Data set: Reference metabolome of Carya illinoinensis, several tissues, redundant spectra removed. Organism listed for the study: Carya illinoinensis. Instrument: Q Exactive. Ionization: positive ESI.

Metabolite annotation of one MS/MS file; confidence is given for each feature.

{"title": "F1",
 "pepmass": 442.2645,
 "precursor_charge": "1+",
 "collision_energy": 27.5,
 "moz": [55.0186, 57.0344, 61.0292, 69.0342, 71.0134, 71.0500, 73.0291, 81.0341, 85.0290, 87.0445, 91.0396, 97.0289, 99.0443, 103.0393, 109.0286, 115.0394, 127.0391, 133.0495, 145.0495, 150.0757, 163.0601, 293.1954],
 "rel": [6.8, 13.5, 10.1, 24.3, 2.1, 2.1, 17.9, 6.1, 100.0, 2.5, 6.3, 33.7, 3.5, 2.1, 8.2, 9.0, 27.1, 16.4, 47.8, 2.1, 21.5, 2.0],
 "label": ["C3H3O+", "C3H5O+", "C2H5O2+", "C4H5O+", "", "C4H7O+", "C3H5O2+", "C5H5O+", "C4H5O2+", "C4H7O2+", "C3H7O3+", "C5H5O2+", "C5H7O2+", "C4H7O3+", "C6H5O2+", "C5H7O3+", "C6H7O3+", "C5H9O4+", "C6H9O4+", "C5H12NO4+", "C6H11O5+", ""]}
Annotation: Level 2: 2-octoxy-6-[[(2S,3R,4S,5R)-3,4,5-trihydroxyoxan-2-yl]oxymethyl]oxane-3,4,5-triol | C19H36O10 | [M+NH4]+ | CCCCCCCCOC1OC(COC2OCC(O)C(O)C2O)C(O)C(O)C1O Isomers are not excluded. Belongs to Lipids and lipid-like molecules > Fatty Acyls.

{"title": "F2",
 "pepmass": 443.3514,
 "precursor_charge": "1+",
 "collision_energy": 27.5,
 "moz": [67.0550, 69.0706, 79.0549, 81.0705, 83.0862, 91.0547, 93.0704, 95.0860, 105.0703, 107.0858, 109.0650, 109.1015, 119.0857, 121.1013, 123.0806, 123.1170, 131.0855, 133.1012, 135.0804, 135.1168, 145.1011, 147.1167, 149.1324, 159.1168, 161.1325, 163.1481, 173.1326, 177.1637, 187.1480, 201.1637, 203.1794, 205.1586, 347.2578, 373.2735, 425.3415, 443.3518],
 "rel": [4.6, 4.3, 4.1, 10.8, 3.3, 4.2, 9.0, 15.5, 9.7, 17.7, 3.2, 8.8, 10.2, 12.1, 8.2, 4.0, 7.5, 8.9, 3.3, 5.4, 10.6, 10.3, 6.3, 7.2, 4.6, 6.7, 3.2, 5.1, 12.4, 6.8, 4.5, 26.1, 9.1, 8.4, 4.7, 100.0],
 "label": ["C5H7+", "C5H9+", "C6H7+", "C6H9+", "", "C7H7+", "C7H9+", "C7H11+", "C8H9+", "C8H11+", "", "C8H13+", "C9H11+", "C9H13+", "", "", "C10H11+", "C10H13+", "", "C10H15+", "C11H13+", "C11H15+", "C11H17+", "C12H15+", "C12H17+", "C12H19+", "C13H17+", "C13H21+", "C14H19+", "C15H21+", "C15H23+", "C14H21O+", "", "", "C29H45O2+ (loss of H2O)", "C29H47O3+ (precursor)"]}
Annotation: Level 3: related to the [M+H-H2O]+ ion of Asiatic Acid, CC1CCC2(C(=O)O)CCC3(C)C(=CCC4C5(C)CC(O)C(O)C(C)(CO)C5CCC43C)C2C1C, with -CO (-27.9949 Da). That gives C29H47O3+. The scaffold is a hypothesis.

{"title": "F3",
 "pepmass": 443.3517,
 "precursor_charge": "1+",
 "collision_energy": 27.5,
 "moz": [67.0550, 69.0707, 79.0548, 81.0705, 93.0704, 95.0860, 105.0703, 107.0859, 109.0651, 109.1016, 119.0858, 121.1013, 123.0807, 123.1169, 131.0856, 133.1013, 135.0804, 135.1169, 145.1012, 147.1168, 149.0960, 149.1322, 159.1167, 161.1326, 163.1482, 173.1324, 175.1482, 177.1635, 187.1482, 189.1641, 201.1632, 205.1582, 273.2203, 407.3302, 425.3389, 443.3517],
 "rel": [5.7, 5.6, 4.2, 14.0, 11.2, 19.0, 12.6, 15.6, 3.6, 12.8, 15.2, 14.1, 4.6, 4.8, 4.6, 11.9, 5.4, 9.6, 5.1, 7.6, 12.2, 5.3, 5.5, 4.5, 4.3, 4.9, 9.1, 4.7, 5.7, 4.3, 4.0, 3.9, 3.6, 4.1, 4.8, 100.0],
 "label": ["C5H7+", "C5H9+", "C6H7+", "C6H9+", "C7H9+", "C7H11+", "C8H9+", "C8H11+", "C7H9O+", "C8H13+", "C9H11+", "C9H13+", "", "C9H15+", "C10H11+", "C10H13+", "C9H11O+", "C10H15+", "C11H13+", "C11H15+", "", "C11H17+", "C12H15+", "C12H17+", "C12H19+", "C13H17+", "C13H19+", "C13H21+", "C14H19+", "C14H21+", "C15H21+", "C14H21O+", "", "C29H43O+ (loss of 2 H2O)", "", "C29H47O3+ (precursor)"]}
Annotation: Level 3: related to the [M+H-H2O]+ ion of Panaxatriol, CC1(C)CCCC(C)(C2CCC3(C)C2C(O)CC2C4(C)CCC(O)C(C)(C)C4C(O)CC23C)O1, with -CH4 (-16.0313 Da). Ion formula C29H47O3+. The formula is firmer than the structure.

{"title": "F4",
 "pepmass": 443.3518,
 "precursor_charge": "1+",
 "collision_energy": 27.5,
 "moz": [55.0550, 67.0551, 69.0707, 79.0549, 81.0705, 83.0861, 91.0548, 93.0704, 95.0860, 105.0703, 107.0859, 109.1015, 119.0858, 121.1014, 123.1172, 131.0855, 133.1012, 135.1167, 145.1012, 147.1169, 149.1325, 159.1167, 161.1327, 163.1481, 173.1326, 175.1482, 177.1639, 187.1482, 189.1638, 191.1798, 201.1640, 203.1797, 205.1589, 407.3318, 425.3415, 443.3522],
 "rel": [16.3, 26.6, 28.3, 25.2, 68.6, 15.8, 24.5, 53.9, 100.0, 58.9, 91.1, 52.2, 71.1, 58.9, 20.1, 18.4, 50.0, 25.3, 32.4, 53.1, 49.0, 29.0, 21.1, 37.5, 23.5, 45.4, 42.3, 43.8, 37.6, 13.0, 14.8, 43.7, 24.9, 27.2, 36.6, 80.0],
 "label": ["C4H7+", "C5H7+", "C5H9+", "C6H7+", "C6H9+", "C6H11+", "C7H7+", "C7H9+", "C7H11+", "C8H9+", "C8H11+", "C8H13+", "C9H11+", "C9H13+", "C9H15+", "C10H11+", "C10H13+", "C10H15+", "C11H13+", "C11H15+", "C11H17+", "C12H15+", "C12H17+", "C12H19+", "C13H17+", "C13H19+", "C13H21+", "C14H19+", "C14H21+", "C14H23+", "C15H21+", "C15H23+", "C14H21O+", "C29H43O+ (loss of 2 H2O)", "C29H45O2+ (loss of H2O)", "C29H47O3+ (precursor)"]}
Annotation: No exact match. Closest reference: Protopanaxatriol, CC(C)=CCCC(C)(O)C1CCC2(C)C1C(O)CC1C3(C)CCC(O)C(C)(C)C3C(O)CC12C ([M+H-2H2O]+ 441.3727), shifted by +1.9793 (+O -CH2). Ion formula C29H47O3+. The formula is firmer than the structure.

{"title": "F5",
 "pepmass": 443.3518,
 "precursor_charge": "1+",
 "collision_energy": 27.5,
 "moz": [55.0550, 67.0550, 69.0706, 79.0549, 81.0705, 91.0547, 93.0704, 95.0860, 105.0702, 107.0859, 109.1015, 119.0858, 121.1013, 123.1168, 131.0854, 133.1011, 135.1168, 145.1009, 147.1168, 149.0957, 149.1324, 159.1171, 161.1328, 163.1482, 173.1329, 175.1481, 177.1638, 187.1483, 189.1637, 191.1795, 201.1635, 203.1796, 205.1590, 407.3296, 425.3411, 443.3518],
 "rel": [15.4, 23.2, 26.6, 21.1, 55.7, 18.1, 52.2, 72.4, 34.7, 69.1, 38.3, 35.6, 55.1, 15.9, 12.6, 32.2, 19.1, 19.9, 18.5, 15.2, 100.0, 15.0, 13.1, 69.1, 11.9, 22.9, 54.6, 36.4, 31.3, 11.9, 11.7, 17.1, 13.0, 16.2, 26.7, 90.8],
 "label": ["C4H7+", "C5H7+", "C5H9+", "C6H7+", "C6H9+", "C7H7+", "C7H9+", "C7H11+", "C8H9+", "C8H11+", "C8H13+", "C9H11+", "C9H13+", "C9H15+", "C10H11+", "C10H13+", "C10H15+", "C11H13+", "C11H15+", "C10H13O+", "C11H17+", "C12H15+", "C12H17+", "C12H19+", "C13H17+", "C13H19+", "C13H21+", "C14H19+", "C14H21+", "C14H23+", "C15H21+", "C15H23+", "C14H21O+", "", "C29H45O2+ (loss of H2O)", "C29H47O3+ (precursor)"]}
Annotation: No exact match. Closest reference: Protopanaxatriol, CC(C)=CCCC(C)(O)C1CCC2(C)C1C(O)CC1C3(C)CCC(O)C(C)(C)C3C(O)CC12C ([M+H-2H2O]+ 441.3727), shifted by +1.9793 (+O -CH2). Ion formula C29H47O3+. The scaffold is a hypothesis.

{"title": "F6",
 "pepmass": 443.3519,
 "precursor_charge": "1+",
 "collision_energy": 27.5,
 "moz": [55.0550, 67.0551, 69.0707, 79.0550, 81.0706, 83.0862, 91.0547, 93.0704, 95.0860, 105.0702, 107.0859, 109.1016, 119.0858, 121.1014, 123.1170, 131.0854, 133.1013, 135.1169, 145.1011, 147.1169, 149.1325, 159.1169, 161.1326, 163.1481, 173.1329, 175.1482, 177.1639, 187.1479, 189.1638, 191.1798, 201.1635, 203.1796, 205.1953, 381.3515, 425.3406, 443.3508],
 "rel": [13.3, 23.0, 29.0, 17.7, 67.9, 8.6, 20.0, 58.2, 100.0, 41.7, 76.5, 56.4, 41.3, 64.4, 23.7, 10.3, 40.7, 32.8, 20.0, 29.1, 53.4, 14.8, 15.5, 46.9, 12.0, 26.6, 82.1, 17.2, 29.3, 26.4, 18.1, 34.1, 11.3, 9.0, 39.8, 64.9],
 "label": ["C4H7+", "C5H7+", "", "C6H7+", "C6H9+", "C6H11+", "C7H7+", "C7H9+", "C7H11+", "C8H9+", "C8H11+", "C8H13+", "C9H11+", "C9H13+", "C9H15+", "C10H11+", "C10H13+", "C10H15+", "C11H13+", "C11H15+", "C11H17+", "C12H15+", "C12H17+", "C12H19+", "C13H17+", "C13H19+", "C13H21+", "C14H19+", "C14H21+", "C14H23+", "C15H21+", "C15H23+", "", "", "", "C29H47O3+ (precursor)"]}
Annotation: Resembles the [M+H-2H2O]+ spectrum of Obeticholic acid (CCC1C(O)C2C3CCC(C(C)CCC(=O)O)C3(C)CCC2C2(C)CCC(O)CC12, m/z 385.3101); the precursor differs by +C3H6O. That gives C29H47O3+. The link is tentative.

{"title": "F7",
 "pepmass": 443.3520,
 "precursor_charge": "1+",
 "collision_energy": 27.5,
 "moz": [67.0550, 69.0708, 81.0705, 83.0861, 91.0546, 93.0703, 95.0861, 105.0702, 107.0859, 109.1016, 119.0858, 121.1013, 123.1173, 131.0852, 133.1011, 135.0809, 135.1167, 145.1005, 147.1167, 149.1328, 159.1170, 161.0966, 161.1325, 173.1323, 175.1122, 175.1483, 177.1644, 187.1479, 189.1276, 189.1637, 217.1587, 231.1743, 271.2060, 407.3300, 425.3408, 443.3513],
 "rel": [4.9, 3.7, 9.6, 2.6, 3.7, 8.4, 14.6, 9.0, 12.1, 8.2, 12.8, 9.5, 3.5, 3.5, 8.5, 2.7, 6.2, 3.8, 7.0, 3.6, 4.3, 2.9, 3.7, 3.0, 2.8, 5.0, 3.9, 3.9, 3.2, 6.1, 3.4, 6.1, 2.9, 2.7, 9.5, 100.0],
 "label": ["C5H7+", "C5H9+", "C6H9+", "C6H11+", "C7H7+", "C7H9+", "C7H11+", "C8H9+", "C8H11+", "C8H13+", "C9H11+", "C9H13+", "C9H15+", "C10H11+", "C10H13+", "C9H11O+", "C10H15+", "C11H13+", "C11H15+", "C11H17+", "C12H15+", "C11H13O+", "C12H17+", "C13H17+", "C12H15O+", "C13H19+", "C13H21+", "C14H19+", "C13H17O+", "C14H21+", "C15H21O+", "C16H23O+", "C19H27O+", "", "C29H45O2+ (loss of H2O)", "C29H47O3+ (precursor)"]}
Annotation: Composition C29H47O3+; not identified further.

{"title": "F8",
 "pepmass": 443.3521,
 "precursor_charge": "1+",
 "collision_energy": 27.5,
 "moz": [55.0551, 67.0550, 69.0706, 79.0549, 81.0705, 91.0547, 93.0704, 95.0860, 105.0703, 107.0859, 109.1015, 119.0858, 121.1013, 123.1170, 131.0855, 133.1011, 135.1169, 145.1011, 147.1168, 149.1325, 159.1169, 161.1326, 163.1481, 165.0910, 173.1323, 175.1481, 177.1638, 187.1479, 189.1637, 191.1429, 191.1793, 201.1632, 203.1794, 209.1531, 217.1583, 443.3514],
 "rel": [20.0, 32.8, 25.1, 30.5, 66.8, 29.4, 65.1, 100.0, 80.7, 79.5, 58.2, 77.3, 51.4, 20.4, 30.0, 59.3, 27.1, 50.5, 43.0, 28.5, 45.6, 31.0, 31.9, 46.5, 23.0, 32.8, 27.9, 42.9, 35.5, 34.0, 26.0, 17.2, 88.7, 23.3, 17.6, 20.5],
 "label": ["C4H7+", "C5H7+", "C5H9+", "C6H7+", "C6H9+", "C7H7+", "C7H9+", "C7H11+", "C8H9+", "C8H11+", "C8H13+", "C9H11+", "C9H13+", "", "C10H11+", "C10H13+", "C10H15+", "C11H13+", "C11H15+", "C11H17+", "C12H15+", "C12H17+", "C12H19+", "", "C13H17+", "C13H19+", "C13H21+", "C14H19+", "C14H21+", "C13H19O+", "C14H23+", "C15H21+", "C15H23+", "", "", "C29H47O3+ (precursor)"]}
Annotation: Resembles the [M+H-H2O]+ spectrum of Asiatic Acid (CC1CCC2(C(=O)O)CCC3(C)C(=CCC4C5(C)CC(O)C(O)C(C)(CO)C5CCC43C)C2C1C, m/z 471.3469); the precursor differs by -CO. That gives C29H47O3+. The formula is firmer than the structure.

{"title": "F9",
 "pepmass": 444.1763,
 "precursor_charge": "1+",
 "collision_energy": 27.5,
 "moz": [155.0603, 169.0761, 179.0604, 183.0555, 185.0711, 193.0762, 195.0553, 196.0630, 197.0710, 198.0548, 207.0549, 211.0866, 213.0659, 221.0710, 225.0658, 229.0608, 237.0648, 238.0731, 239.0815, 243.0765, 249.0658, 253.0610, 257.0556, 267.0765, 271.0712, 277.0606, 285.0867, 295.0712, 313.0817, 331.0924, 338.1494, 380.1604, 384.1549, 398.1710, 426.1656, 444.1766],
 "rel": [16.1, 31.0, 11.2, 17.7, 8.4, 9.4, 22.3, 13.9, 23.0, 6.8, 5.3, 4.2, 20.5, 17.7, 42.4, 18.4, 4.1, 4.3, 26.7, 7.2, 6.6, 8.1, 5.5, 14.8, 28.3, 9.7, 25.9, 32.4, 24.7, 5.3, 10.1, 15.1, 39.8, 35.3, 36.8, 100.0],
 "label": ["C10H7N2+", "C11H9N2+", "C12H7N2+", "C11H7N2O+", "C11H9N2O+", "C13H9N2+", "C12H7N2O+", "C12H8N2O+•", "C12H9N2O+", "C12H8NO2+", "C13H7N2O+", "C13H11N2O+", "C12H9N2O2+", "C14H9N2O+", "C13H9N2O2+", "C12H9N2O3+", "", "C14H10N2O2+•", "C14H11N2O2+", "C13H11N2O3+", "C15H9N2O2+", "C14H9N2O3+", "C13H9N2O4+", "C15H11N2O3+", "C14H11N2O4+", "", "C15H13N2O4+", "C16H11N2O4+", "C16H13N2O5+", "C16H15N2O6+", "C19H20N3O3+", "C21H22N3O4+ (loss of CH2O2 + H2O)", "C20H22N3O5+ (loss of C2H4O2)", "C21H24N3O5+ (loss of CH2O2)", "C22H24N3O6+ (loss of H2O)", "C22H26N3O7+ (precursor)"]}
Annotation: Likely formula C22H25N3O7 ([M+H]+, ion C22H26N3O7+).

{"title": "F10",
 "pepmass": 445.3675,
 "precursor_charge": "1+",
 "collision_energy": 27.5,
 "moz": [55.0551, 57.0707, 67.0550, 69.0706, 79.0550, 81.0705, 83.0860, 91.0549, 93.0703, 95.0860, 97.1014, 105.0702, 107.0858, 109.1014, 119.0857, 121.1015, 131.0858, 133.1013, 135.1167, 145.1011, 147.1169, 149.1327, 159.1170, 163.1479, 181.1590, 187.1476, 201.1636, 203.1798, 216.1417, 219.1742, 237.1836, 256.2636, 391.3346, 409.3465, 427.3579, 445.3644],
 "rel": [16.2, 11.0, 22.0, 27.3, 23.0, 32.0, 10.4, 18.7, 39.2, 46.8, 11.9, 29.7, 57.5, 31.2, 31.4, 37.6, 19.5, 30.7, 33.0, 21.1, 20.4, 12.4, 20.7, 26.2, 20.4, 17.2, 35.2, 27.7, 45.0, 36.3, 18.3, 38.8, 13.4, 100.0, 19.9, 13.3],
 "label": ["C4H7+", "C4H9+", "C5H7+", "C5H9+", "C6H7+", "C6H9+", "C6H11+", "C7H7+", "C7H9+", "C7H11+", "", "C8H9+", "C8H11+", "C8H13+", "C9H11+", "C9H13+", "C10H11+", "C10H13+", "C10H15+", "C11H13+", "C11H15+", "C11H17+", "C12H15+", "C12H19+", "", "C14H19+", "C15H21+", "C15H23+", "", "C15H23O+", "", "", "", "C29H45O+ (loss of 2 H2O)", "C29H47O2+ (loss of H2O)", "C29H49O3+ (precursor)"]}
Annotation: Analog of Dipterocarpol (CC(C)=CCCC(C)(O)C1CCC2(C)C1CCC1C3(C)CCC(=O)C(C)(C)C3CCC12C); mass difference +1.9793, +O -CH2. Ion C29H49O3+, neutral C29H48O3. Treat the relationship as a lead only.

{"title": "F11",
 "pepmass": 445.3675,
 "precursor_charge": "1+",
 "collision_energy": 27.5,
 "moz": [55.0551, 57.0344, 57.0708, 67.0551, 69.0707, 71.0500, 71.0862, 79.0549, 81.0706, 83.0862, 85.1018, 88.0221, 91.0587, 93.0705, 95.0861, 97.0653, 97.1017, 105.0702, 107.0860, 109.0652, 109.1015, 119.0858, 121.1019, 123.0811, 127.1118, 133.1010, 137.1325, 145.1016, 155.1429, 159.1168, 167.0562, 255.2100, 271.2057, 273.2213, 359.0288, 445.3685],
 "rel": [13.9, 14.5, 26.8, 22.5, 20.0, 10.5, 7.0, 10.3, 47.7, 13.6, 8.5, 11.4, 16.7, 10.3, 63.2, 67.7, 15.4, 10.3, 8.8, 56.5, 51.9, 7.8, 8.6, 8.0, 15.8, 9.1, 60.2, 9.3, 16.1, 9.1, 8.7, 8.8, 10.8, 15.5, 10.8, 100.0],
 "label": ["C4H7+", "C3H5O+", "C4H9+", "C5H7+", "C5H9+", "C4H7O+", "C5H11+", "C6H7+", "C6H9+", "C6H11+", "C6H13+", "", "", "C7H9+", "C7H11+", "C6H9O+", "C7H13+", "C8H9+", "C8H11+", "C7H9O+", "C8H13+", "C9H11+", "C9H13+", "C8H11O+", "C8H15O+", "C10H13+", "C10H17+", "C11H13+", "C10H19O+", "C12H15+", "", "", "C19H27O+", "C19H29O+", "", "C29H49O3+ (precursor)"]}
Annotation: Likely formula C29H48O3 ([M+H]+, ion C29H49O3+). Likely class: Steroids and steroid derivatives.

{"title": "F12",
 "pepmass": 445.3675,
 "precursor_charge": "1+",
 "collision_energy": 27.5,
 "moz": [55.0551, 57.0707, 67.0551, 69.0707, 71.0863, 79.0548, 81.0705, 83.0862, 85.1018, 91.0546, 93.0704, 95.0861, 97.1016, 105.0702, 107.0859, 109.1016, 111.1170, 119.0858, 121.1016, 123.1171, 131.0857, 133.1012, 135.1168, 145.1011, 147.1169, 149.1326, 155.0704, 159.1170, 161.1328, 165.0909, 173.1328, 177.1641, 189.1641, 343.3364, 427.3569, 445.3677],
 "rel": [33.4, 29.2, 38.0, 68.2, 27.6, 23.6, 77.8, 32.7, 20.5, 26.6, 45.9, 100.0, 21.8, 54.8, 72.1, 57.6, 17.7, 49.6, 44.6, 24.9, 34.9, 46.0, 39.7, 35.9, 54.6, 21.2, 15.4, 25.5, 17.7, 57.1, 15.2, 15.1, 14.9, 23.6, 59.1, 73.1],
 "label": ["C4H7+", "C4H9+", "C5H7+", "C5H9+", "C5H11+", "C6H7+", "C6H9+", "C6H11+", "C6H13+", "C7H7+", "C7H9+", "C7H11+", "C7H13+", "C8H9+", "C8H11+", "C8H13+", "C8H15+", "C9H11+", "C9H13+", "C9H15+", "C10H11+", "C10H13+", "C10H15+", "C11H13+", "C11H15+", "C11H17+", "C8H11O3+", "C12H15+", "C12H17+", "C10H13O2+", "C13H17+", "C13H21+", "C14H21+", "C25H43+", "C29H47O2+ (loss of H2O)", "C29H49O3+ (precursor)"]}
Annotation: Composition C29H49O3+; not identified further.

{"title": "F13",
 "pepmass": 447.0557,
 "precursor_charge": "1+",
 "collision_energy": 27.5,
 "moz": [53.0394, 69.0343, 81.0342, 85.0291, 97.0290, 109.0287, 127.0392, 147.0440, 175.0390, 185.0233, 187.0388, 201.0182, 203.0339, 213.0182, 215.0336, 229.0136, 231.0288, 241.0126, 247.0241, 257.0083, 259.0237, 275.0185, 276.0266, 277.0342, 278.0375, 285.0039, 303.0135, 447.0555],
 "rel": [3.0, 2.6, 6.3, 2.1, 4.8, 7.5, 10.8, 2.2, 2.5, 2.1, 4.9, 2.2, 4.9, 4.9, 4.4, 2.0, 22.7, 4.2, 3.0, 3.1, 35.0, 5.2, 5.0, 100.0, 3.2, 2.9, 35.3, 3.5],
 "label": ["", "", "C5H5O+", "", "C5H5O2+", "C6H5O2+", "C6H7O3+", "", "", "", "C11H7O3+", "", "C11H7O4+", "", "C12H7O4+", "", "C12H7O5+", "", "", "", "C13H7O6+", "C13H7O7+", "", "C13H9O7+", "", "", "", "C20H15O12+ (precursor)"]}
Annotation: Composition C20H15O12+; not identified further. Likely class: Tannins.

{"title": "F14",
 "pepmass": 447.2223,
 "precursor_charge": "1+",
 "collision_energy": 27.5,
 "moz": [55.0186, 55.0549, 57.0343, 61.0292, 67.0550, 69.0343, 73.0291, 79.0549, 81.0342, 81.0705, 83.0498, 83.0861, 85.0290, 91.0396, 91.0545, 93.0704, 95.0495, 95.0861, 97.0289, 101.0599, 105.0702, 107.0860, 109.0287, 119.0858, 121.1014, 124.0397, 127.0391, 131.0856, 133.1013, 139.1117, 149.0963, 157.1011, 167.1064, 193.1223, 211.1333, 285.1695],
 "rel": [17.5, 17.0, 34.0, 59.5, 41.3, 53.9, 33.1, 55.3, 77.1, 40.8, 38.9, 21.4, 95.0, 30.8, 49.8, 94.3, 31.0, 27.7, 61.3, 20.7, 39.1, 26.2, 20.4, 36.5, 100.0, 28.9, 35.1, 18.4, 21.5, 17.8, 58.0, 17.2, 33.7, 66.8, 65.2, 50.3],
 "label": ["C3H3O+", "C4H7+", "C3H5O+", "C2H5O2+", "C5H7+", "C4H5O+", "C3H5O2+", "C6H7+", "C5H5O+", "C6H9+", "C5H7O+", "C6H11+", "C4H5O2+", "C3H7O3+", "C7H7+", "C7H9+", "C6H7O+", "C7H11+", "C5H5O2+", "C5H9O2+", "C8H9+", "C8H11+", "C6H5O2+", "C9H11+", "C9H13+", "", "C6H7O3+", "C10H11+", "C10H13+", "C9H15O+", "C10H13O+", "C12H13+", "C10H15O2+", "C12H17O2+", "C12H19O3+", "C15H25O5+"]}
Annotation: Composition C21H35O10+; not identified further.

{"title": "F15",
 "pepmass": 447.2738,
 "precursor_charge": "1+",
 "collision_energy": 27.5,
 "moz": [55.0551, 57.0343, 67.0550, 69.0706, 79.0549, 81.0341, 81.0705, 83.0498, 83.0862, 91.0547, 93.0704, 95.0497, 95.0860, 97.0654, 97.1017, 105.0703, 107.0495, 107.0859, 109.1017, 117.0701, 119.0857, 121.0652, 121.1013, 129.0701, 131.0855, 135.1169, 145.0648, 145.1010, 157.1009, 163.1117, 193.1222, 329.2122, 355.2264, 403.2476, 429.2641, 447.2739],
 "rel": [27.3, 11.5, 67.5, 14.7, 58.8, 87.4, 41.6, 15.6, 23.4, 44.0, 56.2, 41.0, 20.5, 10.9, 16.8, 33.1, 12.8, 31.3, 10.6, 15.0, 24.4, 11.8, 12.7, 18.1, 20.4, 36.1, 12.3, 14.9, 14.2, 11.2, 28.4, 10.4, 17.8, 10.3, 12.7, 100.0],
 "label": ["C4H7+", "C3H5O+", "C5H7+", "C5H9+", "C6H7+", "C5H5O+", "C6H9+", "C5H7O+", "C6H11+", "C7H7+", "C7H9+", "C6H7O+", "C7H11+", "C6H9O+", "C7H13+", "C8H9+", "C7H7O+", "C8H11+", "C8H13+", "C9H9+", "C9H11+", "C8H9O+", "C9H13+", "C10H9+", "C10H11+", "C10H15+", "C10H9O+", "C11H13+", "C12H13+", "C11H15O+", "C12H17O2+", "C21H29O3+", "C23H31O3+ (loss of C3H8O3)", "C24H35O5+ (loss of C2H4O)", "C26H37O5+ (loss of H2O)", "C26H39O6+ (precursor)"]}
Annotation: Composition C26H39O6+; not identified further.

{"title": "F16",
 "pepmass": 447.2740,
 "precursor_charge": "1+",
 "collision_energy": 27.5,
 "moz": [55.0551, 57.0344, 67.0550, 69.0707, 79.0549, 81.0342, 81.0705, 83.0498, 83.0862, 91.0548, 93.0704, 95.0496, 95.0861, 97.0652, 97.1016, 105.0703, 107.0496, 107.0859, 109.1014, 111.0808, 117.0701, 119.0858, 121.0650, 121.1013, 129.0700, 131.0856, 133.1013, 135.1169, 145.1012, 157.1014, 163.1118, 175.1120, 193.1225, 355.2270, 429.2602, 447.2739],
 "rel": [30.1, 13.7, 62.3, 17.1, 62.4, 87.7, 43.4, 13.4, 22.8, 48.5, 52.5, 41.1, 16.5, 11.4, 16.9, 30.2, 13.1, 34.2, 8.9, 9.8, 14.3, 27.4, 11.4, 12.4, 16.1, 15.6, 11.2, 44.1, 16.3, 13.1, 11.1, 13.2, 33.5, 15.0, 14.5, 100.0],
 "label": ["C4H7+", "C3H5O+", "C5H7+", "C5H9+", "C6H7+", "C5H5O+", "C6H9+", "C5H7O+", "C6H11+", "C7H7+", "C7H9+", "C6H7O+", "C7H11+", "C6H9O+", "C7H13+", "C8H9+", "C7H7O+", "C8H11+", "C8H13+", "C7H11O+", "C9H9+", "C9H11+", "C8H9O+", "C9H13+", "C10H9+", "C10H11+", "C10H13+", "C10H15+", "C11H13+", "C12H13+", "C11H15O+", "C12H15O+", "C12H17O2+", "C23H31O3+ (loss of C3H8O3)", "", "C26H39O6+ (precursor)"]}
Annotation: Composition C26H39O6+; not identified further.

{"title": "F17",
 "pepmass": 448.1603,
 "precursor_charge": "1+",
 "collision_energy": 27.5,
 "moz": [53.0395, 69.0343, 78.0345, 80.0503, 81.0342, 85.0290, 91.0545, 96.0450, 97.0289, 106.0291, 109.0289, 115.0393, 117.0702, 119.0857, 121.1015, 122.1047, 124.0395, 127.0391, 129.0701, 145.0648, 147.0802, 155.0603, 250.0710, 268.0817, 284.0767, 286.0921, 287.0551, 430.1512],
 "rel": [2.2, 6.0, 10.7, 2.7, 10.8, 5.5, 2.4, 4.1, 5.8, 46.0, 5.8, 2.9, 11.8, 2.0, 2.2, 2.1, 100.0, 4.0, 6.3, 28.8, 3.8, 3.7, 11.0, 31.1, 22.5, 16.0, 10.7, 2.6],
 "label": ["", "C4H5O+", "C5H4N+", "", "C5H5O+", "C4H5O2+", "", "C5H6NO+", "C5H5O2+", "C6H4NO+", "C6H5O2+", "", "C9H9+", "", "", "", "C6H6NO2+", "C6H7O3+", "C10H9+", "C10H9O+", "", "", "C12H12NO5+", "C12H14NO6+", "C12H14NO7+", "C12H16NO7+", "C15H11O6+", ""]}
Annotation: Ion formula probably C22H26NO9+.

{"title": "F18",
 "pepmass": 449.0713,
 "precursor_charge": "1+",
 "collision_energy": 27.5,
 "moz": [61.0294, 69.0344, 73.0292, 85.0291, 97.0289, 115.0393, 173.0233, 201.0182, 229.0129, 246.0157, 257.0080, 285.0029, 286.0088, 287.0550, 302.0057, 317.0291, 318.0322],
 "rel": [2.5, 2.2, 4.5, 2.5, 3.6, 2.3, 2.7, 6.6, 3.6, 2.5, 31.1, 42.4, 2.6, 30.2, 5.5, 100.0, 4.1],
 "label": ["", "", "C3H5O2+", "", "", "", "", "", "", "", "", "", "", "C15H11O6+", "", "C15H9O8+", ""]}
Annotation: Composition C20H17O12+; not identified further. Likely class: Tannins.
